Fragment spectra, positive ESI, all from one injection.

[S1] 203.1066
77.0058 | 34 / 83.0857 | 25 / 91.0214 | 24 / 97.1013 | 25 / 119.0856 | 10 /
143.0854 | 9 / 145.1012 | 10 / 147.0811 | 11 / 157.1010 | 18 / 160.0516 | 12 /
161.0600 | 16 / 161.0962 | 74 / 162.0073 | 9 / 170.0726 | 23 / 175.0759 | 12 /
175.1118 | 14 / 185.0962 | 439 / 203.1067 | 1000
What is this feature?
The ion is C13H15O2+. Observed at 7.8 min.
Peaks:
- m/z 83.0857 C6H11+
- m/z 157.1010 C12H13+ (CH2O2 lost)
- m/z 161.0962 C11H13O+ (C2H2O lost)
- m/z 185.0962 C13H13O+ (H2O lost)
- m/z 203.1067 precursor

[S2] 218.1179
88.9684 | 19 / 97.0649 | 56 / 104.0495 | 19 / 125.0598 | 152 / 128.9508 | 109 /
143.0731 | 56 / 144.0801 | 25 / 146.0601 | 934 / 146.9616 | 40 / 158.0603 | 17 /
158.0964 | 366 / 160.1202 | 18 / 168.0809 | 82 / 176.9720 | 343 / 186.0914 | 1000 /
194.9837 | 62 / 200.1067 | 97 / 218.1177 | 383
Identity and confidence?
Likely formula C13H15NO2 ([M+H]+, ion C13H16NO2+). Observed at 7.8 min.
Peaks:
- m/z 97.0649 C6H9O+
- m/z 125.0598 C7H9O2+ (C6H7N lost)
- m/z 146.0601 C9H8NO+ (C4H8O lost)
- m/z 158.0964 C11H12N+ (C2H4O2 lost)
- m/z 168.0809 C12H10N+ (CH6O2 lost)
- m/z 186.0914 C12H12NO+ (CH4O lost)
- m/z 200.1067 C13H14NO+ (H2O lost)
- m/z 218.1177 precursor

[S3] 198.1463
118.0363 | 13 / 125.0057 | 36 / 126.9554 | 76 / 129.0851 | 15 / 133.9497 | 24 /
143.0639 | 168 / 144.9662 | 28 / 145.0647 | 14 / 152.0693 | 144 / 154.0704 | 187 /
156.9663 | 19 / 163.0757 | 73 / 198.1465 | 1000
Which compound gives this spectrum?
Unassigned. Observed at 7.9 min.

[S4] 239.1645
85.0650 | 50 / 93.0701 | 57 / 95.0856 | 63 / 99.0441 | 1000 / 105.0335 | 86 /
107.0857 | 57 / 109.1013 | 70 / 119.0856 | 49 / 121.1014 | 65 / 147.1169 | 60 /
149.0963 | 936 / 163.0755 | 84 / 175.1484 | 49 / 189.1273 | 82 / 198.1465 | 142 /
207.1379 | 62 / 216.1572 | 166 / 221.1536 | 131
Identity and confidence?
Ion formula probably C14H23O3+. Observed at 8.0 min.
Peaks:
- m/z 85.0650 C5H9O+
- m/z 93.0701 C7H9+
- m/z 95.0856 C7H11+
- m/z 99.0441 C5H7O2+
- m/z 105.0335 C7H5O+
- m/z 107.0857 C8H11+
- m/z 109.1013 C8H13+
- m/z 119.0856 C9H11+
- m/z 121.1014 C9H13+
- m/z 147.1169 C11H15+ (C3H8O3 lost)
- m/z 149.0963 C10H13O+ (C4H10O2 lost)
- m/z 175.1484 C13H19+ (CH2O2 + H2O lost)
- m/z 189.1273 C13H17O+ (CH6O2 lost)
- m/z 207.1379 C13H19O2+ (CH4O lost)
- m/z 221.1536 C14H21O2+ (H2O lost)

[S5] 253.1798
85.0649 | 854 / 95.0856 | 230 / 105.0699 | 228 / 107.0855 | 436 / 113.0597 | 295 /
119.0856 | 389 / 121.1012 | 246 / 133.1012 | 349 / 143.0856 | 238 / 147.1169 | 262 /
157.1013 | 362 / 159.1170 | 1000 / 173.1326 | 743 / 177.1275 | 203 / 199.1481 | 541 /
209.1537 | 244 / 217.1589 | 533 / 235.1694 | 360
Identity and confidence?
The ion is C15H25O3+. Observed at 8.1 min.
Peaks:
- m/z 85.0649 C5H9O+
- m/z 95.0856 C7H11+
- m/z 105.0699 C8H9+
- m/z 107.0855 C8H11+
- m/z 113.0597 C6H9O2+
- m/z 119.0856 C9H11+
- m/z 121.1012 C9H13+
- m/z 133.1012 C10H13+
- m/z 147.1169 C11H15+
- m/z 157.1013 C12H13+ (C3H12O3 lost)
- m/z 159.1170 C12H15+ (C3H10O3 lost)
- m/z 173.1326 C13H17+ (C2H8O3 lost)
- m/z 177.1275 C12H17O+ (C3H8O2 lost)
- m/z 199.1481 C15H19+ (3 H2O lost)
- m/z 209.1537 C13H21O2+ (C2H4O lost)
- m/z 217.1589 C15H21O+ (2 H2O lost)
- m/z 235.1694 C15H23O2+ (H2O lost)

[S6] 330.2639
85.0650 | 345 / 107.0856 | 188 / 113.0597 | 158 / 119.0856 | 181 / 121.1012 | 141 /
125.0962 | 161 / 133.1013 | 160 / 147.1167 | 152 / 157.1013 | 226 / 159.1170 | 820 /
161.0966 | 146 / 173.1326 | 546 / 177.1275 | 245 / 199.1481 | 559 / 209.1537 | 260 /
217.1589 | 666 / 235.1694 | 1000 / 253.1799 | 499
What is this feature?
Likely formula C18H32O4 ([M+NH4]+, ion C18H36NO4+). Observed at 8.1 min.
Peaks:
- m/z 85.0650 C5H9O+
- m/z 107.0856 C8H11+
- m/z 113.0597 C6H9O2+
- m/z 119.0856 C9H11+
- m/z 121.1012 C9H13+
- m/z 125.0962 C8H13O+
- m/z 133.1013 C10H13+
- m/z 147.1167 C11H15+
- m/z 157.1013 C12H13+
- m/z 159.1170 C12H15+
- m/z 161.0966 C11H13O+
- m/z 173.1326 C13H17+
- m/z 177.1275 C12H17O+
- m/z 199.1481 C15H19+
- m/z 217.1589 C15H21O+
- m/z 235.1694 C15H23O2+ (C3H13NO2 lost)
- m/z 253.1799 C15H25O3+ (C3H11NO lost)

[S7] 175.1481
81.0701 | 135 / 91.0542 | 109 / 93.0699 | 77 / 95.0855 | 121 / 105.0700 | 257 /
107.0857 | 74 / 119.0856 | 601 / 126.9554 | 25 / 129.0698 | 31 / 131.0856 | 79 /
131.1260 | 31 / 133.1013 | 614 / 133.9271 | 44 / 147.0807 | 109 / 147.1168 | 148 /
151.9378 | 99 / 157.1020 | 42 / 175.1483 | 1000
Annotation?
The ion is C13H19+. May be an in-source fragment. Observed at 8.1 min.
Peaks:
- m/z 81.0701 C6H9+ (C7H10 lost)
- m/z 91.0542 C7H7+ (C6H12 lost)
- m/z 93.0699 C7H9+ (C6H10 lost)
- m/z 95.0855 C7H11+ (C6H8 lost)
- m/z 105.0700 C8H9+ (C5H10 lost)
- m/z 107.0857 C8H11+ (C5H8 lost)
- m/z 119.0856 C9H11+ (C4H8 lost)
- m/z 131.0856 C10H11+ (C3H8 lost)
- m/z 133.1013 C10H13+ (C3H6 lost)
- m/z 147.1168 C11H15+ (C2H4 lost)
- m/z 175.1483 precursor

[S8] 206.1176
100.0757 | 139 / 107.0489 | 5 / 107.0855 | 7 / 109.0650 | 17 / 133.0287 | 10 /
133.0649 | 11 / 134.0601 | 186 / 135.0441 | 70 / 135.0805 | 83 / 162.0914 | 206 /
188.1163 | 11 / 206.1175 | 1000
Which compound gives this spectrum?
The ion is C12H16NO2+. Observed at 8.2 min.
Peaks:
- m/z 100.0757 C5H10NO+
- m/z 109.0650 C7H9O+ (C5H7NO lost)
- m/z 133.0287 C8H5O2+ (C4H11N lost)
- m/z 133.0649 C9H9O+ (C3H7NO lost)
- m/z 134.0601 C8H8NO+ (C4H8O lost)
- m/z 135.0441 C8H7O2+ (C4H9N lost)
- m/z 135.0805 C9H11O+ (C3H5NO lost)
- m/z 162.0914 C10H12NO+ (C2H4O lost)
- m/z 206.1175 precursor

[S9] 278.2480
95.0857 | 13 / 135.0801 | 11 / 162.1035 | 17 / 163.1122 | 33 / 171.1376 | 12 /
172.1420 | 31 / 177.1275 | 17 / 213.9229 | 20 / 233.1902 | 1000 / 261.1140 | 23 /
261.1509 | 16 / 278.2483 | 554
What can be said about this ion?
The ion is C18H32NO+. Likely class: Benzene and substituted derivatives. Observed at 8.2 min.
Peaks:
- m/z 233.1902 C16H25O+ (C2H7N lost)
- m/z 278.2483 precursor

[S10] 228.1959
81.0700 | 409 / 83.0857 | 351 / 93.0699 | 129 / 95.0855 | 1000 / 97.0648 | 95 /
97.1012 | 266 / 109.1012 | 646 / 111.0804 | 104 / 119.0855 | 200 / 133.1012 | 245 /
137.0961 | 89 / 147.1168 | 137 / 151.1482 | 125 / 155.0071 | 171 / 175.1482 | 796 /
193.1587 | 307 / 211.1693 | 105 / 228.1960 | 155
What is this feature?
The ion is C13H26NO2+. Likely class: Fatty Acyls. Observed at 8.2 min.
Peaks:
- m/z 81.0700 C6H9+
- m/z 83.0857 C6H11+
- m/z 93.0699 C7H9+
- m/z 95.0855 C7H11+
- m/z 97.0648 C6H9O+
- m/z 97.1012 C7H13+
- m/z 109.1012 C8H13+
- m/z 111.0804 C7H11O+
- m/z 119.0855 C9H11+
- m/z 133.1012 C10H13+ (C3H13NO2 lost)
- m/z 147.1168 C11H15+ (C2H11NO2 lost)
- m/z 151.1482 C11H19+ (C2H7NO2 lost)
- m/z 175.1482 C13H19+ (2 H2O + NH3 lost)
- m/z 193.1587 C13H21O+ (H2O + NH3 lost)
- m/z 211.1693 C13H23O2+ (NH3 lost)
- m/z 228.1960 precursor

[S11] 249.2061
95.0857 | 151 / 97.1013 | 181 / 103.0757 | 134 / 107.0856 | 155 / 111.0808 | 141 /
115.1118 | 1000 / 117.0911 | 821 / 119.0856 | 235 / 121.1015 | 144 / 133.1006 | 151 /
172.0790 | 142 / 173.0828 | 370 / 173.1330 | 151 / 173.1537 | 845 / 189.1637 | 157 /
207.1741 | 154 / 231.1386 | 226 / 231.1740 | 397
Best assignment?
Likely formula C13H28O4 ([M+H]+, ion C13H29O4+). Likely class: Organooxygen compounds. Observed at 8.3 min.
Peaks:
- m/z 95.0857 C7H11+
- m/z 97.1013 C7H13+
- m/z 103.0757 C5H11O2+
- m/z 107.0856 C8H11+
- m/z 111.0808 C7H11O+
- m/z 115.1118 C7H15O+
- m/z 117.0911 C6H13O2+
- m/z 119.0856 C9H11+
- m/z 121.1015 C9H13+
- m/z 133.1006 C10H13+
- m/z 173.1537 C10H21O2+ (C3H8O2 lost)

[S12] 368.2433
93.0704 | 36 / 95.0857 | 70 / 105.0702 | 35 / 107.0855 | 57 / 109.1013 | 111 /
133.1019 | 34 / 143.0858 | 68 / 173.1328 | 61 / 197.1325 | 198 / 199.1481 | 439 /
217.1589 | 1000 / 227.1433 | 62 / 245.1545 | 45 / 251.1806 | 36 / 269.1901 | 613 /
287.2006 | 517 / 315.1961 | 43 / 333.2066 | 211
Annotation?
Formula only (level 4): ion C20H34NO5+; adduct uncertain. Observed at 8.3 min.
Peaks:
- m/z 95.0857 C7H11+
- m/z 107.0855 C8H11+
- m/z 109.1013 C8H13+
- m/z 143.0858 C11H11+
- m/z 173.1328 C13H17+
- m/z 197.1325 C15H17+
- m/z 199.1481 C15H19+
- m/z 217.1589 C15H21O+
- m/z 269.1901 C19H25O+ (CH9NO4 lost)
- m/z 287.2006 C19H27O2+ (CH7NO3 lost)
- m/z 315.1961 C20H27O3+ (2 H2O + NH3 lost)
- m/z 333.2066 C20H29O4+ (H2O + NH3 lost)

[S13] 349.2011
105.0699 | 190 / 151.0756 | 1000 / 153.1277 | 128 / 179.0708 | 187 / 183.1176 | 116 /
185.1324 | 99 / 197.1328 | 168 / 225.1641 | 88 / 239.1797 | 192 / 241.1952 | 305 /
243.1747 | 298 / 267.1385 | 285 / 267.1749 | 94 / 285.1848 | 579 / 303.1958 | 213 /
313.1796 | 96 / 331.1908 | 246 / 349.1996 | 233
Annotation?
Likely formula C20H28O5 ([M+H]+, ion C20H29O5+). Observed at 8.3 min.
Peaks:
- m/z 105.0699 C8H9+
- m/z 151.0756 C9H11O2+
- m/z 153.1277 C10H17O+
- m/z 179.0708 C10H11O3+
- m/z 183.1176 C14H15+
- m/z 185.1324 C14H17+
- m/z 197.1328 C15H17+
- m/z 225.1641 C17H21+
- m/z 239.1797 C18H23+
- m/z 241.1952 C18H25+
- m/z 243.1747 C17H23O+
- m/z 267.1385 C18H19O2+ (C2H10O3 lost)
- m/z 267.1749 C19H23O+ (CH6O4 lost)
- m/z 285.1848 C19H25O2+ (CH2O2 + H2O lost)
- m/z 303.1958 C19H27O3+ (CH2O2 lost)
- m/z 313.1796 C20H25O3+ (2 H2O lost)
- m/z 331.1908 C20H27O4+ (H2O lost)
- m/z 349.1996 precursor

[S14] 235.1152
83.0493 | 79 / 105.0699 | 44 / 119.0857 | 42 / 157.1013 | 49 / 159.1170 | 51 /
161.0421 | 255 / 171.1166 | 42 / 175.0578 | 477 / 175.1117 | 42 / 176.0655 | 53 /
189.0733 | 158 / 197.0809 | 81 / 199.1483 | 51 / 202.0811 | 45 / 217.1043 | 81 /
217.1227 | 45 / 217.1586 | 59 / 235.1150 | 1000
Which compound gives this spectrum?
The ion is C14H19OS+. Observed at 8.3 min.
Peaks:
- m/z 83.0493 C5H7O+
- m/z 105.0699 C8H9+
- m/z 119.0857 C9H11+
- m/z 157.1013 C12H13+ (C2H6OS lost)
- m/z 159.1170 C12H15+ (C2H4OS lost)
- m/z 161.0421 C10H9S+ (C4H10O lost)
- m/z 171.1166 C13H15+ (CH4OS lost)
- m/z 175.0578 C11H11S+ (C3H8O lost)
- m/z 175.1117 C12H15O+ (C2H4S lost)
- m/z 176.0655 C11H12S+•
- m/z 189.0733 C12H13S+ (C2H6O lost)
- m/z 217.1043 C14H17S+ (H2O lost)
- m/z 235.1150 precursor

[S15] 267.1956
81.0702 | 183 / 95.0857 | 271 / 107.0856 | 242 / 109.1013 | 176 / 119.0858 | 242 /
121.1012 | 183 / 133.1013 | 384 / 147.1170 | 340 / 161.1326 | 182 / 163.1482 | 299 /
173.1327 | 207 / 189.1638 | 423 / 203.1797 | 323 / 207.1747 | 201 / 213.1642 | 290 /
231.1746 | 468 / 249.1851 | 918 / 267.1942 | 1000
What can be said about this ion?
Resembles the [M+H-H2O]+ spectrum of 12,15-dihydroxy-7-methyl-8-oxabicyclo[11.3.0]hexadeca-2,10-dien-9-one (CC1CCCC=CC2CC(O)CC2C(O)C=CC(=O)O1, m/z 263.1642); the precursor differs by +H4. That gives C16H27O3+. Treat the relationship as a lead only. Observed at 8.3 min.
Peaks:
- m/z 81.0702 C6H9+
- m/z 95.0857 C7H11+
- m/z 107.0856 C8H11+
- m/z 109.1013 C8H13+
- m/z 119.0858 C9H11+
- m/z 121.1012 C9H13+
- m/z 133.1013 C10H13+
- m/z 147.1170 C11H15+
- m/z 161.1326 C12H17+
- m/z 163.1482 C12H19+
- m/z 173.1327 C13H17+ (C3H10O3 lost)
- m/z 189.1638 C14H21+ (C2H6O3 lost)
- m/z 203.1797 C15H23+ (CH2O2 + H2O lost)
- m/z 207.1747 C14H23O+ (C2H4O2 lost)
- m/z 213.1642 C16H21+ (3 H2O lost)
- m/z 231.1746 C16H23O+ (2 H2O lost)
- m/z 249.1851 C16H25O2+ (H2O lost)
- m/z 267.1942 precursor

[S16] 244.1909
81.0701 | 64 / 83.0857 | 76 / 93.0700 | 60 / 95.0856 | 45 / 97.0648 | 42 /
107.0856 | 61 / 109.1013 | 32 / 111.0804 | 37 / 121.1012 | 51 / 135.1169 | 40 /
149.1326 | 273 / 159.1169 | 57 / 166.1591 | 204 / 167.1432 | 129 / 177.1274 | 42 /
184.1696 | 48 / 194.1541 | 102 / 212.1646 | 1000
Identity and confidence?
Likely formula C13H25NO3 ([M+H]+, ion C13H26NO3+). Likely class: Fatty Acyls. Observed at 8.4 min.
Peaks:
- m/z 81.0701 C6H9+
- m/z 83.0857 C6H11+
- m/z 93.0700 C7H9+
- m/z 95.0856 C7H11+
- m/z 97.0648 C6H9O+
- m/z 107.0856 C8H11+
- m/z 121.1012 C9H13+
- m/z 135.1169 C10H15+
- m/z 149.1326 C11H17+ (C2H9NO3 lost)
- m/z 159.1169 C12H15+ (CH11NO3 lost)
- m/z 166.1591 C11H20N+ (C2H6O3 lost)
- m/z 167.1432 C11H19O+ (C2H7NO2 lost)
- m/z 177.1274 C12H17O+ (CH9NO2 lost)
- m/z 184.1696 C11H22NO+ (C2H4O2 lost)
- m/z 194.1541 C12H20NO+ (CH6O2 lost)
- m/z 212.1646 C12H22NO2+ (CH4O lost)

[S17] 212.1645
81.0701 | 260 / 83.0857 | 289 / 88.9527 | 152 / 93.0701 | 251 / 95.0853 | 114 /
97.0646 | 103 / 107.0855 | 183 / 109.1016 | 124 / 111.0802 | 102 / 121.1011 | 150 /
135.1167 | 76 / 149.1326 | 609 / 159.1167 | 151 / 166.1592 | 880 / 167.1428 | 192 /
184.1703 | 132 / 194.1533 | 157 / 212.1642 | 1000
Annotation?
The ion is C12H22NO2+. Observed at 8.4 min.
Peaks:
- m/z 81.0701 C6H9+
- m/z 83.0857 C6H11+
- m/z 93.0701 C7H9+
- m/z 95.0853 C7H11+
- m/z 97.0646 C6H9O+
- m/z 107.0855 C8H11+
- m/z 109.1016 C8H13+
- m/z 111.0802 C7H11O+
- m/z 121.1011 C9H13+ (C3H9NO2 lost)
- m/z 135.1167 C10H15+ (C2H7NO2 lost)
- m/z 149.1326 C11H17+ (CH5NO2 lost)
- m/z 159.1167 C12H15+ (2 H2O + NH3 lost)
- m/z 166.1592 C11H20N+ (CH2O2 lost)
- m/z 167.1428 C11H19O+ (CH3NO lost)
- m/z 184.1703 C11H22NO+ (CO lost)
- m/z 194.1533 C12H20NO+ (H2O lost)
- m/z 212.1642 precursor

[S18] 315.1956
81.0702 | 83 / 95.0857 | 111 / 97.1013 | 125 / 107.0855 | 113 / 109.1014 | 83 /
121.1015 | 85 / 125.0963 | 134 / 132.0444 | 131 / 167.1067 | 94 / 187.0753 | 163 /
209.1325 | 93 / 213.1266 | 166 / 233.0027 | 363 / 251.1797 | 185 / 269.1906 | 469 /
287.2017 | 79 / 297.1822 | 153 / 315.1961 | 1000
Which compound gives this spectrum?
The ion is C20H27O3+. Observed at 8.5 min.
Peaks:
- m/z 81.0702 C6H9+
- m/z 95.0857 C7H11+
- m/z 97.1013 C7H13+
- m/z 107.0855 C8H11+
- m/z 109.1014 C8H13+
- m/z 121.1015 C9H13+
- m/z 125.0963 C8H13O+
- m/z 167.1067 C10H15O2+
- m/z 187.0753 C12H11O2+
- m/z 209.1325 C16H17+
- m/z 213.1266 C15H17O+
- m/z 251.1797 C19H23+ (CH2O2 + H2O lost)
- m/z 269.1906 C19H25O+ (CH2O2 lost)
- m/z 287.2017 C19H27O2+ (CO lost)
- m/z 315.1961 precursor

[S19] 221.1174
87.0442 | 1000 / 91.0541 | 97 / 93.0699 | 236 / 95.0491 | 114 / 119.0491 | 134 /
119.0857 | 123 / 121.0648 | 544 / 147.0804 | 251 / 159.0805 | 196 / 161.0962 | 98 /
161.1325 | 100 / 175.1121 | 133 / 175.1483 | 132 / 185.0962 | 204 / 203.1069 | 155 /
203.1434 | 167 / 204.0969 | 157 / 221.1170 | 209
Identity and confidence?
The ion is C13H17O3+. Observed at 8.5 min.
Peaks:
- m/z 87.0442 C4H7O2+
- m/z 91.0541 C7H7+
- m/z 93.0699 C7H9+
- m/z 95.0491 C6H7O+
- m/z 119.0491 C8H7O+
- m/z 119.0857 C9H11+
- m/z 121.0648 C8H9O+
- m/z 147.0804 C10H11O+ (C3H6O2 lost)
- m/z 159.0805 C11H11O+ (C2H6O2 lost)
- m/z 161.0962 C11H13O+ (C2H4O2 lost)
- m/z 175.1121 C12H15O+ (CH2O2 lost)
- m/z 185.0962 C13H13O+ (2 H2O lost)
- m/z 203.1069 C13H15O2+ (H2O lost)
- m/z 221.1170 precursor

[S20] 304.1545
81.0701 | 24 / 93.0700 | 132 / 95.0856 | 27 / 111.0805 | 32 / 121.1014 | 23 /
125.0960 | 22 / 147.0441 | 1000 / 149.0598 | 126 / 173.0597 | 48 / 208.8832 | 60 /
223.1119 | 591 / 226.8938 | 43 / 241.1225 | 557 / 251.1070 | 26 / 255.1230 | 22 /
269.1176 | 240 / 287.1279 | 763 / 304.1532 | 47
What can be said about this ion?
Likely formula C17H18O4 ([M+NH4]+, ion C17H22NO4+). Observed at 8.5 min.
Peaks:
- m/z 93.0700 C7H9+
- m/z 147.0441 C9H7O2+
- m/z 149.0598 C9H9O2+
- m/z 173.0597 C11H9O2+
- m/z 223.1119 C16H15O+ (CH7NO3 lost)
- m/z 241.1225 C16H17O2+ (CH5NO2 lost)
- m/z 269.1176 C17H17O3+ (H2O + NH3 lost)
- m/z 287.1279 C17H19O4+ (NH3 lost)
- m/z 304.1532 precursor

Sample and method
Source given for the study: environmental samples
Mass spectrometer: Q Exactive
Study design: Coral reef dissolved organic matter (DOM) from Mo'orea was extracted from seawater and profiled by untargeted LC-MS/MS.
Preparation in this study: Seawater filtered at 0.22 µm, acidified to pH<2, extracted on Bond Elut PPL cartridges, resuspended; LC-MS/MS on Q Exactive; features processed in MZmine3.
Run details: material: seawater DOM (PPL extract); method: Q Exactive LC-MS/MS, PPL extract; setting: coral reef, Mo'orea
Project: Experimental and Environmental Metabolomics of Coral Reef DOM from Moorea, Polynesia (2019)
